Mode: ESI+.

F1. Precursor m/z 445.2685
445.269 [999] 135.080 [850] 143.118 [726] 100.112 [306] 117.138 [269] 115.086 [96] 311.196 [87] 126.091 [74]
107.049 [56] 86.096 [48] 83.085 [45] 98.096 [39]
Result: Likely formula C25H36N2O5 ([M+H]+, ion C25H37N2O5+). Class: Benzene and substituted derivatives. Eluted at 3.2 min.
Peak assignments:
- m/z 445.269 C25H37N2O5+ (precursor)
- m/z 311.196 C16H27N2O4+
- m/z 143.118 C7H15N2O+
- m/z 135.080 C9H11O+
- m/z 126.091 C7H12NO+
- m/z 117.138 C6H17N2+
- m/z 115.086 C5H11N2O+
- m/z 107.049 C7H7O+
- m/z 100.112 C6H14N+
- m/z 98.096 C6H12N+
- m/z 86.096 C5H12N+
- m/z 83.085 C6H11+
Candidates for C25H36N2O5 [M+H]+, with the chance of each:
- CC(C)(c1ccc(O)cc1)c1ccc(OCC(O)COC(=O)NCCCCCCN)cc1 (in silico): 0.21
- none of these: 0.79

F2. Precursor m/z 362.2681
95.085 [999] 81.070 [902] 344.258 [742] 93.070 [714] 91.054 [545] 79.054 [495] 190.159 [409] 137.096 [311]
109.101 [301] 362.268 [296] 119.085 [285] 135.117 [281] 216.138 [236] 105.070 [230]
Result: Composition C22H36NO3+; not identified further. Eluted at 5.7 min.
Peak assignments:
- m/z 362.268 C22H36NO3+ (precursor)
- m/z 344.258 C22H34NO2+
- m/z 216.138 C14H18NO+
- m/z 190.159 C13H20N+
- m/z 137.096 C9H13O+
- m/z 135.117 C10H15+
- m/z 119.085 C9H11+
- m/z 109.101 C8H13+
- m/z 105.070 C8H9+
- m/z 95.085 C7H11+
- m/z 93.070 C7H9+
- m/z 91.054 C7H7+
- m/z 81.070 C6H9+
- m/z 79.054 C6H7+

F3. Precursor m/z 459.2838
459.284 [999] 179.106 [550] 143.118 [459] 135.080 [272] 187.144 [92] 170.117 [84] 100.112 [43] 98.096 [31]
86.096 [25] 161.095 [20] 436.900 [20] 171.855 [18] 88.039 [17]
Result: Likely formula C26H38N2O5 ([M+H]+, ion C26H39N2O5+). Class: Benzene and substituted derivatives. Eluted at 3.5 min.
Peak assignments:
- m/z 459.284 C26H39N2O5+ (precursor)
- m/z 187.144 C9H19N2O2+
- m/z 179.106 C11H15O2+
- m/z 170.117 C9H16NO2+
- m/z 143.118 C7H15N2O+
- m/z 135.080 C9H11O+
- m/z 100.112 C6H14N+
- m/z 98.096 C6H12N+
- m/z 86.096 C5H12N+
Candidates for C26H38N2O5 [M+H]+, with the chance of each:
- CC(C)(c1ccc(OCCO)cc1)c1ccc(OCCOC(=O)NCCCCCCN)cc1 (in silico): 0.20
- none of these: 0.80

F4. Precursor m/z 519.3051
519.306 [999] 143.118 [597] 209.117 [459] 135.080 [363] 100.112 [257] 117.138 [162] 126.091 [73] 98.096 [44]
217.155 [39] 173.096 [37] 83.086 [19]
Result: Composition C28H43N2O7+; not identified further. Class: Benzene and substituted derivatives. Eluted at 3.1 min.
Peak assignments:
- m/z 519.306 C28H43N2O7+ (precursor)
- m/z 217.155 C10H21N2O3+
- m/z 209.117 C12H17O3+
- m/z 173.096 C12H13O+
- m/z 143.118 C7H15N2O+
- m/z 135.080 C9H11O+
- m/z 126.091 C7H12NO+
- m/z 117.138 C6H17N2+
- m/z 100.112 C6H14N+
- m/z 98.096 C6H12N+

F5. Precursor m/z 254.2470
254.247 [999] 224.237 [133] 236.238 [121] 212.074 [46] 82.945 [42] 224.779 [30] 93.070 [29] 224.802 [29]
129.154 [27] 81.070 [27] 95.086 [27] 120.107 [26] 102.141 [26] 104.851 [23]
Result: Composition C16H32NO+; not identified further. This ion alone may not settle the call. Eluted at 4.2 min.
Peak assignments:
- m/z 254.247 C16H32NO+ (precursor)
- m/z 236.238 C16H30N+
- m/z 224.237 C15H30N+
- m/z 95.086 C7H11+
- m/z 93.070 C7H9+
- m/z 81.070 C6H9+

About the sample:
Species: Homo sapiens
Acquired on: Q Exactive
Study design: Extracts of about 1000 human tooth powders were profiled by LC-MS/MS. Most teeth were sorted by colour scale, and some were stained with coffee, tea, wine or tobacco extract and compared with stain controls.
Material: tooth powder
Extract: methanol-water (1:1)
Method: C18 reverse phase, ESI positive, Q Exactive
Clinical group: no disease reported
Title: phase2 1000 teeth
Accession: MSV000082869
